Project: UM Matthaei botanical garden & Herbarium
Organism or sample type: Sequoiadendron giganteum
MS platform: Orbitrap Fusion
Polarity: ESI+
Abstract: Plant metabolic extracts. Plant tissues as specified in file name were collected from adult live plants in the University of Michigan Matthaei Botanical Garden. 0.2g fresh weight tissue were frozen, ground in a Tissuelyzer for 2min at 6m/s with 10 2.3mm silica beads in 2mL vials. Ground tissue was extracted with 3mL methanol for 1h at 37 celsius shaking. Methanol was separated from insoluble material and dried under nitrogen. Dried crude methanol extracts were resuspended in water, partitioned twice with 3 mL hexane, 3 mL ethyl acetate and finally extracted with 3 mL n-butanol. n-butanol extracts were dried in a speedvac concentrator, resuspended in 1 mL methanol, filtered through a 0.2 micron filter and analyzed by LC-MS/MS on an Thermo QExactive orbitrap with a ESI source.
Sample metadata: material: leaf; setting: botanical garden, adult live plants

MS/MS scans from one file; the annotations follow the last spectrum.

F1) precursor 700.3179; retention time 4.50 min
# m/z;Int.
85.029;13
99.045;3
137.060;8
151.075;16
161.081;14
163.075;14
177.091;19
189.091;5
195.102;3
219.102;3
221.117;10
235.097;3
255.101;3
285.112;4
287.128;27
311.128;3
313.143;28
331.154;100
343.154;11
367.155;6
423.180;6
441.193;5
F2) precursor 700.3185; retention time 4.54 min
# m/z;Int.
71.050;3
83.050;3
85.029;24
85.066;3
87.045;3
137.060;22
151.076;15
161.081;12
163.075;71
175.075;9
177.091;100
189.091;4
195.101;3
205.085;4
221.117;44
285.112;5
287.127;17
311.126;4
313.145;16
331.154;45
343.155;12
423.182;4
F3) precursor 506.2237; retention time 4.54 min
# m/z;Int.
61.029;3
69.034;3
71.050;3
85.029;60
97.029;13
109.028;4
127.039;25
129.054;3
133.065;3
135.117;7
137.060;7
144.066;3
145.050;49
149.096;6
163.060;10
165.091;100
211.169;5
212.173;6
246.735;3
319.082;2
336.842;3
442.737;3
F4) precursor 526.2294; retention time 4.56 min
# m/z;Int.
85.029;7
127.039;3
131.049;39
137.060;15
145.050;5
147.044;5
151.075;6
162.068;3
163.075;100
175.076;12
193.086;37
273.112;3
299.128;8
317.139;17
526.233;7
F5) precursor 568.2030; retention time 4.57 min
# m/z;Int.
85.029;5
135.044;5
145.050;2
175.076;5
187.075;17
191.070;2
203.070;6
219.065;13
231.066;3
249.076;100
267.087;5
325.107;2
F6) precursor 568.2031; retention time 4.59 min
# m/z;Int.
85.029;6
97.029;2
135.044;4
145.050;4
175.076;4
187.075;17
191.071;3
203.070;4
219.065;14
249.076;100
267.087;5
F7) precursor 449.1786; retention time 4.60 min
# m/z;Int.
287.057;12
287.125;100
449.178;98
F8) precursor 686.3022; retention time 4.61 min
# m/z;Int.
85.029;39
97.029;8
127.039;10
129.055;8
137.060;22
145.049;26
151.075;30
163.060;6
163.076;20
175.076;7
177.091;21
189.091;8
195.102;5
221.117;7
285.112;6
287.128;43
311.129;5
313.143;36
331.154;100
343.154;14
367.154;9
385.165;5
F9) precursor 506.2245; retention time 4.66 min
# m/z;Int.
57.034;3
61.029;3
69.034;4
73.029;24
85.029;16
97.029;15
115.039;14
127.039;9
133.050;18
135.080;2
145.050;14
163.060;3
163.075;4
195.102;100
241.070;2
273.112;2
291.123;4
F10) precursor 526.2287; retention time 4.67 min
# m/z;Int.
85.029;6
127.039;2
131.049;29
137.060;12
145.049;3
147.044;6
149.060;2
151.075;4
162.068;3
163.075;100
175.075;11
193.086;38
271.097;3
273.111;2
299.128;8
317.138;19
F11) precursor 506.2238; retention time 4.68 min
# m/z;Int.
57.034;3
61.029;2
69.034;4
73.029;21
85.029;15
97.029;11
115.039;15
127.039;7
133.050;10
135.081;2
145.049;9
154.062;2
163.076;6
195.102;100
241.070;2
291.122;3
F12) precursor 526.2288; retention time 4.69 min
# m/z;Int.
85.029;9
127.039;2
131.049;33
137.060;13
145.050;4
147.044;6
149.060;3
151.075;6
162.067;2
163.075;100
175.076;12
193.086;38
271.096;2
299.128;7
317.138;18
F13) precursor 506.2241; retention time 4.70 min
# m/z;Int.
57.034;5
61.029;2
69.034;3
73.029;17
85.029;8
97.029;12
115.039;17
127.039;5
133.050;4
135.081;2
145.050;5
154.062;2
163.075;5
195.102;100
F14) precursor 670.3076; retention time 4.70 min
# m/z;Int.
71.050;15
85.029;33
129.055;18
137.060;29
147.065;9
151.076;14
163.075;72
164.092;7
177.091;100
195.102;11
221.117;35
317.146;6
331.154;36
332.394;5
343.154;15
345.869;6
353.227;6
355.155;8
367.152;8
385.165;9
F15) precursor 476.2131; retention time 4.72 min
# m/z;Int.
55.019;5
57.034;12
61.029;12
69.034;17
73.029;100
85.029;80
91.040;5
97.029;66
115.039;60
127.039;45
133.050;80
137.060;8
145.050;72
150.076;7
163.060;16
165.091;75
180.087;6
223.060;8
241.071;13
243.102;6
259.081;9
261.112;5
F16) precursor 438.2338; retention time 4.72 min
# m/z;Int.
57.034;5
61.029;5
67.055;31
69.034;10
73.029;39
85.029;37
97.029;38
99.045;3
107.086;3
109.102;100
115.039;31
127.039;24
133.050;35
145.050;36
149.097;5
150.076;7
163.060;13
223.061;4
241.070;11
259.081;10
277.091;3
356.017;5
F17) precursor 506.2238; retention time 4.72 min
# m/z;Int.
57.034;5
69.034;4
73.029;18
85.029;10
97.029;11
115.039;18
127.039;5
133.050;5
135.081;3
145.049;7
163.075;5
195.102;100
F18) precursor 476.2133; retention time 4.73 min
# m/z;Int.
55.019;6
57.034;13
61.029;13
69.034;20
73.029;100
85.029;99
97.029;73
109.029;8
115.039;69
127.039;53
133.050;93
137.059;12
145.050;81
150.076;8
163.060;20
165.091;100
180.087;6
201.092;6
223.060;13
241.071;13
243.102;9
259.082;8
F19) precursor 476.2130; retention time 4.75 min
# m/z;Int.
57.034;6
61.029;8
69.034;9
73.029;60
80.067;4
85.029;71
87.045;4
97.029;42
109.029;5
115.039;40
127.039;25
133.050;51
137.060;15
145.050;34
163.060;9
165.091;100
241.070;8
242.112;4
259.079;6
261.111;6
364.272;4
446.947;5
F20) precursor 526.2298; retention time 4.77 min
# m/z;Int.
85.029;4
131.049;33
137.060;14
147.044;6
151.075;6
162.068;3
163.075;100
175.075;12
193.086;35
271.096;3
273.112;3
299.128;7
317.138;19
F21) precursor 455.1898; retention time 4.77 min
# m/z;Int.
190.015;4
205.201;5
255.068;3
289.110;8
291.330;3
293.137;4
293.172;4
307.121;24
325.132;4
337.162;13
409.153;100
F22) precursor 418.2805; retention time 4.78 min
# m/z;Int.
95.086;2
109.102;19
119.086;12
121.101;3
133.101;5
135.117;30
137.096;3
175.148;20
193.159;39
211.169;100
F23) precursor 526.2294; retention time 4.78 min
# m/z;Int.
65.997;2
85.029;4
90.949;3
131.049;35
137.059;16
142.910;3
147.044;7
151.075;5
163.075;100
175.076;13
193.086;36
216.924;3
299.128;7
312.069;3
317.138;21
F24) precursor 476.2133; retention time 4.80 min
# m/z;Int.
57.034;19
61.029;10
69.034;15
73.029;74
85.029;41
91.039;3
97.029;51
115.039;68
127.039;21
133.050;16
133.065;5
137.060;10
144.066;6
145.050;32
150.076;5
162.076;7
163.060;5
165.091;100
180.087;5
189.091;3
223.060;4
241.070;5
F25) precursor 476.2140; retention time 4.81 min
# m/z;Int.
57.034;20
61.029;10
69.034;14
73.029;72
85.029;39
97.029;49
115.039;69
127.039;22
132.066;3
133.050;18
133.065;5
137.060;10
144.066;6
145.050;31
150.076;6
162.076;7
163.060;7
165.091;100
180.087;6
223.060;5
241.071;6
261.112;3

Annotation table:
F1 (700.3179): Likely formula C33H46O15 ([M+NH4]+, ion C33H50NO15+). Likely class: 2-arylbenzofuran flavonoids. Estimated probability 0.93.
Peak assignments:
  85.029 C4H5O2+
  137.060 C8H9O2+
  151.075 C9H11O2+
  161.081 C7H13O4+
  163.075 C10H11O2+
  177.091 C11H13O2+
  189.091 C12H13O2+
  221.117 C13H17O3+
  285.112 C17H17O4+
  287.128 C17H19O4+
  313.143 C19H21O4+
  331.154 C19H23O5+
  343.154 C20H23O5+
  367.155 C22H23O5+
F2 (700.3185): Likely formula C33H46O15 ([M+NH4]+, ion C33H50NO15+). Likely class: 2-arylbenzofuran flavonoids. Estimated probability 0.93.
Peak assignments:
  85.029 C4H5O2+
  137.060 C8H9O2+
  151.076 C9H11O2+
  161.081 C7H13O4+
  163.075 C10H11O2+
  175.075 C11H11O2+
  177.091 C11H13O2+
  189.091 C12H13O2+
  221.117 C13H17O3+
  285.112 C17H17O4+
  287.127 C17H19O4+
  313.145 C19H21O4+
  331.154 C19H23O5+
  343.155 C20H23O5+
F3 (506.2237): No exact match. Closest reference: a known compound, C=CCc1ccc(OC2OC(COC3OC(CO)C(O)C(O)C3O)C(O)C(O)C2O)c(O)c1 ([M+NH4]+ 492.2076), shifted by +14.0157 (+CH2). (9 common, 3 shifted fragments) Ion C22H36NO12+, neutral C22H32O12. The formula is firmer than the structure.
Peak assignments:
  61.029 C2H5O2+
  69.034 C4H5O+
  71.050 C4H7O+
  85.029 C4H5O2+
  97.029 C5H5O2+
  109.028 C6H5O2+
  127.039 C6H7O3+
  133.065 C9H9O+
  137.060 C8H9O2+
  145.050 C6H9O4+
  163.060 C6H11O5+
  165.091 C10H13O2+
F4 (526.2294): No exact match. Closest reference: 8-Hydroxypinoresinol 4'-glucoside, COc1cc(C2OCC3C(c4ccc(OC5OC(CO)C(O)C(O)C5O)c(OC)c4)OCC23O)ccc1O ([M+NH4]+ 554.2232), shifted by -27.9949 (-CO). (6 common, 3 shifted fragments) Formula C25H32O11, [M+NH4]+. Treat the relationship as a lead only.
Peak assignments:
  85.029 C4H5O2+
  131.049 C9H7O+
  137.060 C8H9O2+
  145.050 C6H9O4+
  163.075 C10H11O2+
  175.076 C11H11O2+
  193.086 C11H13O3+
  526.233 precursor
F5 (568.2030): Likely formula C26H30O13 ([M+NH4]+, ion C26H34NO13+).
Peak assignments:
  85.029 C4H5O2+
  135.044 C8H7O2+
  175.076 C11H11O2+
  187.075 C12H11O2+
  203.070 C12H11O3+
  219.065 C12H11O4+
  249.076 C13H13O5+
  267.087 C13H15O6+
F6 (568.2031): Likely formula C26H30O13 ([M+NH4]+, ion C26H34NO13+). Estimated probability 0.99.
Peak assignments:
  85.029 C4H5O2+
  135.044 C8H7O2+
  145.050 C6H9O4+
  175.076 C11H11O2+
  187.075 C12H11O2+
  203.070 C12H11O3+
  219.065 C12H11O4+
  249.076 C13H13O5+
  267.087 C13H15O6+
F7 (449.1786): Likely formula C21H30O9 ([M+Na]+, ion C21H30NaO9+). Estimated probability 0.98.
Peak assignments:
  287.125 C15H20NaO4+
  449.178 precursor
F8 (686.3022): Likely formula C32H44O15 ([M+NH4]+, ion C32H48NO15+). Likely class: 2-arylbenzofuran flavonoids.
Possible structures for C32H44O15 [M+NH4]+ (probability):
  COc1cc(C2Oc3c(OC)cc(CCCO)cc3C2COC2OC(COC3OC(C)C(O)C(O)C3O)C(O)C(O)C2O)ccc1O 0.11
  COc1cc(C2Oc3c(OC)cc(CCCOC4OC(CO)C(O)C(O)C4O)cc3C2COC2OC(C)C(O)C(O)C2O)ccc1O 0.05
  COc1cc(C2Oc3c(OC)cc(CCCO)cc3C2COC2OC(CO)C(O)C(O)C2O)ccc1OC1OC(C)C(O)C(O)C1O (in silico) 0.05
  other 0.79
Peak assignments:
  85.029 C4H5O2+
  97.029 C5H5O2+
  127.039 C6H7O3+
  129.055 C6H9O3+
  137.060 C8H9O2+
  145.049 C6H9O4+
  151.075 C9H11O2+
  163.060 C6H11O5+
  163.076 C10H11O2+
  175.076 C11H11O2+
  177.091 C11H13O2+
  189.091 C12H13O2+
  195.102 C11H15O3+
  221.117 C13H17O3+
  285.112 C17H17O4+
  287.128 C17H19O4+
  311.129 C19H19O4+
  313.143 C19H21O4+
  331.154 C19H23O5+
  343.154 C20H23O5+
  367.154 C22H23O5+
  385.165 C22H25O6+
F9 (506.2245): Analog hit: Gaultherin | COC(=O)c1ccccc1OC1OC(COC2OCC(O)C(O)C2O)C(O)C(O)C1O | [M+NH4]+ | delta +42.0470 | +C3H6. 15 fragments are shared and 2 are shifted. So [M+NH4]+ of C22H32O12. The formula is firmer than the structure.
Peak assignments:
  57.034 C3H5O+
  61.029 C2H5O2+
  69.034 C4H5O+
  73.029 C3H5O2+
  85.029 C4H5O2+
  97.029 C5H5O2+
  115.039 C5H7O3+
  127.039 C6H7O3+
  133.050 C5H9O4+
  145.050 C6H9O4+
  163.060 C6H11O5+
  163.075 C10H11O2+
  195.102 C11H15O3+
  241.070 C11H13O6+
F10 (526.2287): Level 3: related to the [M+NH4]+ ion of 8-Hydroxypinoresinol 4'-glucoside, COc1cc(C2OCC3C(c4ccc(OC5OC(CO)C(O)C(O)C5O)c(OC)c4)OCC23O)ccc1O, with -CO (-27.9949 Da). 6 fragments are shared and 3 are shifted. Likely C25H32O11, observed as [M+NH4]+. The link is tentative.
Peak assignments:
  85.029 C4H5O2+
  131.049 C9H7O+
  137.060 C8H9O2+
  145.049 C6H9O4+
  163.075 C10H11O2+
  175.075 C11H11O2+
  193.086 C11H13O3+
F11 (506.2238): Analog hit: Gaultherin | COC(=O)c1ccccc1OC1OC(COC2OCC(O)C(O)C2O)C(O)C(O)C1O | [M+NH4]+ | delta +42.0470 | +C3H6. 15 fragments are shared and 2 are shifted. That gives C22H32O12 ([M+NH4]+). The scaffold is a hypothesis.
Peak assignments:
  57.034 C3H5O+
  61.029 C2H5O2+
  69.034 C4H5O+
  73.029 C3H5O2+
  85.029 C4H5O2+
  97.029 C5H5O2+
  115.039 C5H7O3+
  127.039 C6H7O3+
  133.050 C5H9O4+
  145.049 C6H9O4+
  163.076 C10H11O2+
  195.102 C11H15O3+
  241.070 C11H13O6+
F12 (526.2288): Likely formula C25H32O11 ([M+NH4]+, ion C25H36NO11+).
Possible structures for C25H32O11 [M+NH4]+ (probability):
  4,7'-Epoxy-3'-methoxy-4',5,9,9'-lignanetetrol 9'-glucoside, COc1cc(C2Oc3c(O)cc(CCCO)cc3C2COC2OC(CO)C(O)C(O)C2O)ccc1O 0.06
  COc1cc(C2Oc3cc(CCCO)ccc3OC2COC2OC(CO)C(O)C(O)C2O)ccc1O (in silico) 0.04
  other 0.90
Peak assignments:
  85.029 C4H5O2+
  131.049 C9H7O+
  137.060 C8H9O2+
  147.044 C9H7O2+
  151.075 C9H11O2+
  163.075 C10H11O2+
  175.076 C11H11O2+
  193.086 C11H13O3+
  299.128 C18H19O4+
  317.138 C18H21O5+
F13 (506.2241): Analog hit: Gaultherin | COC(=O)c1ccccc1OC1OC(COC2OCC(O)C(O)C2O)C(O)C(O)C1O | [M+NH4]+ | delta +42.0470 | +C3H6. (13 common, 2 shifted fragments) So [M+NH4]+ of C22H32O12. The link is tentative.
Peak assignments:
  57.034 C3H5O+
  61.029 C2H5O2+
  69.034 C4H5O+
  73.029 C3H5O2+
  85.029 C4H5O2+
  97.029 C5H5O2+
  115.039 C5H7O3+
  127.039 C6H7O3+
  133.050 C5H9O4+
  145.050 C6H9O4+
  163.075 C10H11O2+
  195.102 C11H15O3+
F14 (670.3076): Likely formula C32H44O14 ([M+NH4]+, ion C32H48NO14+). Likely class: 2-arylbenzofuran flavonoids. Estimated probability 0.98.
Peak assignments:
  71.050 C4H7O+
  85.029 C4H5O2+
  129.055 C6H9O3+
  137.060 C8H9O2+
  147.065 C6H11O4+
  151.076 C9H11O2+
  163.075 C10H11O2+
  164.092 C6H14NO4+
  177.091 C11H13O2+
  195.102 C11H15O3+
  221.117 C13H17O3+
  317.146 C11H25O10+
  331.154 C19H23O5+
  343.154 C20H23O5+
  353.227 C27H29+
  355.155 C21H23O5+
  385.165 C22H25O6+
F15 (476.2131): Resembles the [M+NH4]+ spectrum of Glucopyranoside, 2-phenylethyl 2-O-beta-D-xylopyranosyl- (OCC1OC(OCCc2ccccc2)C(OC2OCC(O)C(O)C2O)C(O)C1O, m/z 434.2021); the precursor differs by +C2H2O. 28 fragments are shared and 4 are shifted. Formula C21H30O11, [M+NH4]+. The link is tentative.
Peak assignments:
  55.019 C3H3O+
  57.034 C3H5O+
  61.029 C2H5O2+
  69.034 C4H5O+
  73.029 C3H5O2+
  85.029 C4H5O2+
  91.040 C3H7O3+
  97.029 C5H5O2+
  115.039 C5H7O3+
  127.039 C6H7O3+
  133.050 C5H9O4+
  145.050 C6H9O4+
  150.076 C5H12NO4+
  163.060 C6H11O5+
  180.087 C6H14NO5+
  223.060 C11H11O5+
  241.071 C11H13O6+
  243.102 C15H15O3+
  259.081 C11H15O7+
  261.112 C15H17O4+
F16 (438.2338): Level 3: related to the [M+NH4]+ ion of 1-Octen-3-yl primeveroside, C=CC(CCCCC)OC1OC(COC2OCC(O)C(O)C2O)C(O)C(O)C1O, with -H2 (-2.0157 Da). 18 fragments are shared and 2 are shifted. Formula C19H32O10, [M+NH4]+. The link is tentative.
Peak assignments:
  57.034 C3H5O+
  61.029 C2H5O2+
  67.055 C5H7+
  69.034 C4H5O+
  73.029 C3H5O2+
  85.029 C4H5O2+
  97.029 C5H5O2+
  109.102 C8H13+
  115.039 C5H7O3+
  127.039 C6H7O3+
  133.050 C5H9O4+
  145.050 C6H9O4+
  150.076 C5H12NO4+
  163.060 C6H11O5+
  223.061 C11H11O5+
F17 (506.2238): Level 3: related to the [M+NH4]+ ion of Gaultherin, COC(=O)c1ccccc1OC1OC(COC2OCC(O)C(O)C2O)C(O)C(O)C1O, with +C3H6 (+42.0470 Da). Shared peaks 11, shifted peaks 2. Formula C22H32O12, [M+NH4]+. The scaffold is a hypothesis.
Peak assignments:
  57.034 C3H5O+
  69.034 C4H5O+
  73.029 C3H5O2+
  85.029 C4H5O2+
  97.029 C5H5O2+
  115.039 C5H7O3+
  127.039 C6H7O3+
  133.050 C5H9O4+
  145.049 C6H9O4+
  163.075 C10H11O2+
  195.102 C11H15O3+
F18 (476.2133): Level 3: related to the [M+NH4]+ ion of Glucopyranoside, 2-phenylethyl 2-O-beta-D-xylopyranosyl-, OCC1OC(OCCc2ccccc2)C(OC2OCC(O)C(O)C2O)C(O)C1O, with +C2H2O (+42.0106 Da). 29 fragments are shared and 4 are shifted. So [M+NH4]+ of C21H30O11. The formula is firmer than the structure.
Peak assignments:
  55.019 C3H3O+
  57.034 C3H5O+
  61.029 C2H5O2+
  69.034 C4H5O+
  73.029 C3H5O2+
  85.029 C4H5O2+
  97.029 C5H5O2+
  109.029 C6H5O2+
  115.039 C5H7O3+
  127.039 C6H7O3+
  133.050 C5H9O4+
  145.050 C6H9O4+
  150.076 C5H12NO4+
  163.060 C6H11O5+
  180.087 C6H14NO5+
  201.092 C13H13O2+
  223.060 C11H11O5+
  241.071 C11H13O6+
  243.102 C15H15O3+
  259.082 C11H15O7+
F19 (476.2130): Likely formula C21H30O11 ([M+NH4]+, ion C21H34NO11+). Likely class: Organooxygen compounds. Estimated probability 0.99.
Possible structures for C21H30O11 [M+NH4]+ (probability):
  Gein, C=CCc1ccc(OC2OC(COC3OCC(O)C(O)C3O)C(O)C(O)C2O)c(OC)c1 0.44
  other 0.56
Peak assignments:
  57.034 C3H5O+
  61.029 C2H5O2+
  69.034 C4H5O+
  73.029 C3H5O2+
  85.029 C4H5O2+
  87.045 C4H7O2+
  97.029 C5H5O2+
  109.029 C6H5O2+
  115.039 C5H7O3+
  127.039 C6H7O3+
  133.050 C5H9O4+
  137.060 C8H9O2+
  145.050 C6H9O4+
  163.060 C6H11O5+
  165.091 C10H13O2+
  241.070 C11H13O6+
F20 (526.2298): Likely formula C25H32O11 ([M+NH4]+, ion C25H36NO11+). Estimated probability 0.99.
Possible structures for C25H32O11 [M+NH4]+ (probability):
  4,7'-Epoxy-3'-methoxy-4',5,9,9'-lignanetetrol 9'-glucoside, COc1cc(C2Oc3c(O)cc(CCCO)cc3C2COC2OC(CO)C(O)C(O)C2O)ccc1O 0.06
  COc1cc(C2Oc3cc(CCCO)ccc3OC2COC2OC(CO)C(O)C(O)C2O)ccc1O (in silico) 0.04
  other 0.90
Peak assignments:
  85.029 C4H5O2+
  131.049 C9H7O+
  137.060 C8H9O2+
  147.044 C9H7O2+
  151.075 C9H11O2+
  163.075 C10H11O2+
  175.075 C11H11O2+
  193.086 C11H13O3+
  299.128 C18H19O4+
  317.138 C18H21O5+
F21 (455.1898): Unassigned.
F22 (418.2805): The ion is C21H40NO7+.
Peak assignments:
  109.102 C8H13+
  119.086 C9H11+
  133.101 C10H13+
  135.117 C10H15+
  175.148 C13H19+
  193.159 C13H21O+
  211.169 C13H23O2+
F23 (526.2294): Likely formula C25H32O11 ([M+NH4]+, ion C25H36NO11+). Estimated probability 0.99.
Possible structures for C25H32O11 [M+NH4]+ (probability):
  4,7'-Epoxy-3'-methoxy-4',5,9,9'-lignanetetrol 9'-glucoside, COc1cc(C2Oc3c(O)cc(CCCO)cc3C2COC2OC(CO)C(O)C(O)C2O)ccc1O 0.06
  COc1cc(C2Oc3cc(CCCO)ccc3OC2COC2OC(CO)C(O)C(O)C2O)ccc1O (in silico) 0.04
  other 0.90
Peak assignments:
  85.029 C4H5O2+
  131.049 C9H7O+
  137.059 C8H9O2+
  147.044 C9H7O2+
  151.075 C9H11O2+
  163.075 C10H11O2+
  175.076 C11H11O2+
  193.086 C11H13O3+
  299.128 C18H19O4+
  317.138 C18H21O5+
F24 (476.2133): Likely formula C21H30O11 ([M+NH4]+, ion C21H34NO11+). Likely class: Organooxygen compounds.
Possible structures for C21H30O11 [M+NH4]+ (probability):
  Gein, C=CCc1ccc(OC2OC(COC3OCC(O)C(O)C3O)C(O)C(O)C2O)c(OC)c1 0.44
  other 0.56
Peak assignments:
  57.034 C3H5O+
  61.029 C2H5O2+
  69.034 C4H5O+
  73.029 C3H5O2+
  85.029 C4H5O2+
  97.029 C5H5O2+
  115.039 C5H7O3+
  127.039 C6H7O3+
  133.050 C5H9O4+
  133.065 C9H9O+
  137.060 C8H9O2+
  145.050 C6H9O4+
  150.076 C5H12NO4+
  162.076 C6H12NO4+
  163.060 C6H11O5+
  165.091 C10H13O2+
  180.087 C6H14NO5+
  223.060 C11H11O5+
  241.070 C11H13O6+
F25 (476.2140): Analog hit: a known compound | CC(C)=CCc1cc(OC2OC(COC3OCC(O)(CO)C3O)C(O)C(O)C2O)ccc1O | [M+NH4]+ | delta -14.0157 | -CH2. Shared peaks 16, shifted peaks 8. That gives C21H30O11 ([M+NH4]+). The scaffold is a hypothesis.
Peak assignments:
  57.034 C3H5O+
  61.029 C2H5O2+
  69.034 C4H5O+
  73.029 C3H5O2+
  85.029 C4H5O2+
  97.029 C5H5O2+
  115.039 C5H7O3+
  127.039 C6H7O3+
  133.050 C5H9O4+
  145.050 C6H9O4+
  150.076 C5H12NO4+
  163.060 C6H11O5+
  165.091 C10H13O2+
  180.087 C6H14NO5+
  223.060 C11H11O5+
  241.071 C11H13O6+
  261.112 C15H17O4+
